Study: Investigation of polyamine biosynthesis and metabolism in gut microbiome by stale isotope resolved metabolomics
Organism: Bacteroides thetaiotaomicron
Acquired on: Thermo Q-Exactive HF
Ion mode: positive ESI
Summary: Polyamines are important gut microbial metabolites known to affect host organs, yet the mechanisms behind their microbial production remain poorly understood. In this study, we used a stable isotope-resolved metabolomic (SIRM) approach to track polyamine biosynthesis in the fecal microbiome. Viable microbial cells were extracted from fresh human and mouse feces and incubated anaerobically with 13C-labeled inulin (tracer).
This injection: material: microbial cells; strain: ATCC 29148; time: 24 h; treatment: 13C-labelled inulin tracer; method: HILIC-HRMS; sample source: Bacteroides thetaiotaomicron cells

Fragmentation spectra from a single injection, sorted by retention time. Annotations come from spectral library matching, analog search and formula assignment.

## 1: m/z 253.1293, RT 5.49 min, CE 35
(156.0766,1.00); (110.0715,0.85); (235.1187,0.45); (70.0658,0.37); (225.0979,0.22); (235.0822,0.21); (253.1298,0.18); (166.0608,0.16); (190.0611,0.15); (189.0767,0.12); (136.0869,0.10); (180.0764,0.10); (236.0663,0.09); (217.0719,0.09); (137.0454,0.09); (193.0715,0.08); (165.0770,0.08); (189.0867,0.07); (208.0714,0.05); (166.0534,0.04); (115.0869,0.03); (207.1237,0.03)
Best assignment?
C11H17N4O3+; most likely C11H16N4O3 as [M+H]+. No structure assigned. Likely class: Carboxylic acids and derivatives. (p = 0.99).
Ranked candidates for C11H16N4O3 [M+H]+: 0.38 Pro-His, O=C(O)C(Cc1cnc[nH]1)NC(=O)C1CCCN1 | 0.62 other
Peaks: m/z 70.0658 C4H8N+ | m/z 110.0715 C5H8N3+ | m/z 136.0869 C7H10N3+ | m/z 137.0454 C5H5N4O+ | m/z 156.0766 C6H10N3O2+ (loss of C5H7NO) | m/z 165.0770 C7H9N4O+ (loss of C4H8O2) | m/z 166.0608 C7H8N3O2+ (loss of C4H9NO) | m/z 180.0764 C8H10N3O2+ (loss of C3H7NO) | m/z 189.0767 C9H9N4O+ (loss of C2H8O2) | m/z 190.0611 C9H8N3O2+ (loss of C2H9NO) | m/z 193.0715 C8H9N4O2+ (loss of C3H8O) | m/z 208.0714 C9H10N3O3+ (loss of C2H7N) | m/z 225.0979 C9H13N4O3+ (loss of C2H4) | m/z 235.1187 C11H15N4O2+ (loss of H2O) | m/z 253.1298 C11H17N4O3+ precursor

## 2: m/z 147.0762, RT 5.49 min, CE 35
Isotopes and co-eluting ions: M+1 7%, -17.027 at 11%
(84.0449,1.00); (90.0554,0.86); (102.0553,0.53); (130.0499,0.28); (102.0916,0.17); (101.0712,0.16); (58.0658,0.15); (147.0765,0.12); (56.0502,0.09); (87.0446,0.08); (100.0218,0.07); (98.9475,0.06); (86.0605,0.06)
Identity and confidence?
Ion formula C5H11N2O3+; adduct and structure open. Likely class: Carboxylic acids and derivatives. (p = 1.00).
Peaks: m/z 56.0502 C3H6N+ (loss of C2H5NO3) | m/z 58.0658 C3H8N+ (loss of C2H3NO3) | m/z 84.0449 C4H6NO+ (loss of CH5NO2) | m/z 86.0605 C4H8NO+ (loss of CH3NO2) | m/z 87.0446 C4H7O2+ (loss of CH4N2O) | m/z 90.0554 C3H8NO2+ (loss of C2H3NO) | m/z 101.0712 C4H9N2O+ (loss of CH2O2) | m/z 102.0553 C4H8NO2+ (loss of CH3NO) | m/z 130.0499 C5H8NO3+ (loss of NH3) | m/z 147.0765 C5H11N2O3+ precursor

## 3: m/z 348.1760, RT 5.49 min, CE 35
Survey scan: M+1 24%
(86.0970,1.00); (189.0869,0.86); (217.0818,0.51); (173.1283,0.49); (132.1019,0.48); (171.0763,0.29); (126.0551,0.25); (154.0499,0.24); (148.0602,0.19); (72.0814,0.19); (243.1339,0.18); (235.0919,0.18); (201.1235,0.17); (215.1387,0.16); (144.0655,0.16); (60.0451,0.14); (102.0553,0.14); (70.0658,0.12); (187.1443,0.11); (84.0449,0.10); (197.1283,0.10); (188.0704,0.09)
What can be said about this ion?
C14H26N3O7+; most likely C14H25N3O7 as [M+H]+. No structure assigned. (p = 0.95).
Peaks: m/z 60.0451 C2H6NO+ | m/z 70.0658 C4H8N+ | m/z 72.0814 C4H10N+ | m/z 84.0449 C4H6NO+ | m/z 86.0970 C5H12N+ | m/z 102.0553 C4H8NO2+ | m/z 126.0551 C6H8NO2+ | m/z 132.1019 C6H14NO2+ | m/z 144.0655 C6H10NO3+ | m/z 148.0602 C5H10NO4+ | m/z 154.0499 C7H8NO3+ | m/z 171.0763 C7H11N2O3+ | m/z 173.1283 C8H17N2O2+ | m/z 187.1443 C9H19N2O2+ | m/z 188.0704 C11H10NO2+ | m/z 189.0869 C7H13N2O4+ | m/z 197.1283 C10H17N2O2+ | m/z 201.1235 C9H17N2O3+ | m/z 215.1387 C10H19N2O3+ | m/z 217.0818 C8H13N2O5+ | m/z 243.1339 C11H19N2O4+

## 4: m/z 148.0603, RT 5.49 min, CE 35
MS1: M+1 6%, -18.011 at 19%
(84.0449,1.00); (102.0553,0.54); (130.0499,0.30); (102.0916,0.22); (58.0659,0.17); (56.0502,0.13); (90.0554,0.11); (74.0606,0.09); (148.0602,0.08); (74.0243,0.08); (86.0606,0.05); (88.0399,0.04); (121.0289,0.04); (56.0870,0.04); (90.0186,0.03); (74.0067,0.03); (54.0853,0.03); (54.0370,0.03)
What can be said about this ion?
Ion formula C5H10NO4+; adduct and structure open. Likely class: Carboxylic acids and derivatives. May be an in-source fragment. (p = 1.00).
Peaks: m/z 56.0502 C3H6N+ (loss of C2H4O4) | m/z 58.0659 C3H8N+ (loss of C2H2O4) | m/z 74.0243 C2H4NO2+ (loss of C3H6O2) | m/z 74.0606 C3H8NO+ (loss of C2H2O3) | m/z 84.0449 C4H6NO+ (loss of CH2O2 + H2O) | m/z 86.0606 C4H8NO+ (loss of CH2O3) | m/z 88.0399 C3H6NO2+ (loss of C2H4O2) | m/z 90.0554 C3H8NO2+ (loss of C2H2O2) | m/z 102.0553 C4H8NO2+ (loss of CH2O2) | m/z 130.0499 C5H8NO3+ (loss of H2O) | m/z 148.0602 C5H10NO4+ precursor

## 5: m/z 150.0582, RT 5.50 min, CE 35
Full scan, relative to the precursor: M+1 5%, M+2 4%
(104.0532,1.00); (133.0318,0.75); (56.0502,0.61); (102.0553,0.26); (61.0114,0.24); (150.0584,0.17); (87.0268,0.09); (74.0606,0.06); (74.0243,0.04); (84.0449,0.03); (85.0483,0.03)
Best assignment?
Methionine, C5H11NO2S, [M+H]+, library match (level 2). SMILES NC(CCSC)C(=O)O. Class: Carboxylic acids and derivatives.
Peaks: m/z 56.0502 C3H6N+ (loss of C2H6O2S) | m/z 61.0114 C2H5S+ (loss of C3H7NO2) | m/z 74.0243 C2H4NO2+ (loss of C3H8S) | m/z 74.0606 C3H8NO+ (loss of C2H4OS) | m/z 84.0449 C4H6NO+ (loss of CH6OS) | m/z 87.0268 C4H7S+ (loss of CH5NO2) | m/z 102.0553 C4H8NO2+ (loss of CH4S) | m/z 104.0532 C4H10NS+ (loss of CH2O2) | m/z 133.0318 C5H9O2S+ (loss of NH3) | m/z 150.0584 C5H12NO2S+ precursor

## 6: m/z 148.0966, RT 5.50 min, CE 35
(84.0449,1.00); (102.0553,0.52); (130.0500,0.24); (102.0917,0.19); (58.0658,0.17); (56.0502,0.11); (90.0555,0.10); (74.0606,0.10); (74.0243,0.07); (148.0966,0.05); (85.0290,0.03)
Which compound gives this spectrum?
Ion formula C6H14NO3+; adduct and structure open. Likely class: Carboxylic acids and derivatives. (p = 1.00).
Peaks: m/z 56.0502 C3H6N+ (loss of C3H8O3) | m/z 58.0658 C3H8N+ (loss of C3H6O3) | m/z 74.0243 C2H4NO2+ (loss of C4H10O) | m/z 74.0606 C3H8NO+ (loss of C3H6O2) | m/z 84.0449 C4H6NO+ (loss of C2H8O2) | m/z 90.0555 C3H8NO2+ (loss of C3H6O) | m/z 102.0553 C4H8NO2+ (loss of C2H6O) | m/z 102.0917 C5H12NO+ (loss of CH2O2) | m/z 148.0966 C6H14NO3+ precursor

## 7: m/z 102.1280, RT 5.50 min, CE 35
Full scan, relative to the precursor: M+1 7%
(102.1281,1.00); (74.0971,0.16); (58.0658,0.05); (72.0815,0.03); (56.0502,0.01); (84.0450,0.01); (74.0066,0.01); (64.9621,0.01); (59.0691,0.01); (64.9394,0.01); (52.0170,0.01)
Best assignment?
C6H16N+; most likely C6H15N as [M+H]+. No structure assigned. Likely class: Organonitrogen compounds. (p = 0.90).
Ranked candidates for C6H15N [M+H]+: 0.44 Triethylamine, CCN(CC)CC | 0.56 other
Peaks: m/z 58.0658 C3H8N+ (loss of C3H8) | m/z 72.0815 C4H10N+ (loss of C2H6) | m/z 74.0971 C4H12N+ (loss of C2H4) | m/z 102.1281 C6H16N+ precursor

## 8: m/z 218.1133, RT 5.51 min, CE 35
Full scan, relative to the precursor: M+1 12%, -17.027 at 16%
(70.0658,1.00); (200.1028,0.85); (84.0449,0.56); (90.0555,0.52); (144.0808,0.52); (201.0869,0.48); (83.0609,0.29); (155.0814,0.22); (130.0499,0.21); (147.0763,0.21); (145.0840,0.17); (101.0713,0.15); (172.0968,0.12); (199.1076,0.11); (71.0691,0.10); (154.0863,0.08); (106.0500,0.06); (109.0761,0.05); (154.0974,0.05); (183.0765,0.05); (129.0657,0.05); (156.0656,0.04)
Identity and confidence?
C8H16N3O4+; most likely C8H15N3O4 as [M+H]+. No structure assigned. Likely class: Carboxylic acids and derivatives. (p = 0.96).
Ranked candidates for C8H15N3O4 [M+H]+: 0.36 H-Gln-Ala-OH, CC(NC(=O)C(N)CCC(N)=O)C(=O)O | 0.64 other
Peaks: m/z 70.0658 C4H8N+ | m/z 83.0609 C4H7N2+ | m/z 84.0449 C4H6NO+ | m/z 90.0555 C3H8NO2+ | m/z 101.0713 C4H9N2O+ | m/z 106.0500 C3H8NO3+ | m/z 109.0761 C6H9N2+ | m/z 129.0657 C5H9N2O2+ (loss of C3H7NO2) | m/z 130.0499 C5H8NO3+ (loss of C3H8N2O) | m/z 147.0763 C5H11N2O3+ (loss of C3H5NO) | m/z 154.0974 C7H12N3O+ (loss of CH2O2 + H2O) | m/z 155.0814 C7H11N2O2+ (loss of CH5NO2) | m/z 156.0656 C7H10NO3+ (loss of CH6N2O) | m/z 183.0765 C8H11N2O3+ (loss of H2O + NH3) | m/z 200.1028 C8H14N3O3+ (loss of H2O) | m/z 201.0869 C8H13N2O4+ (loss of NH3)
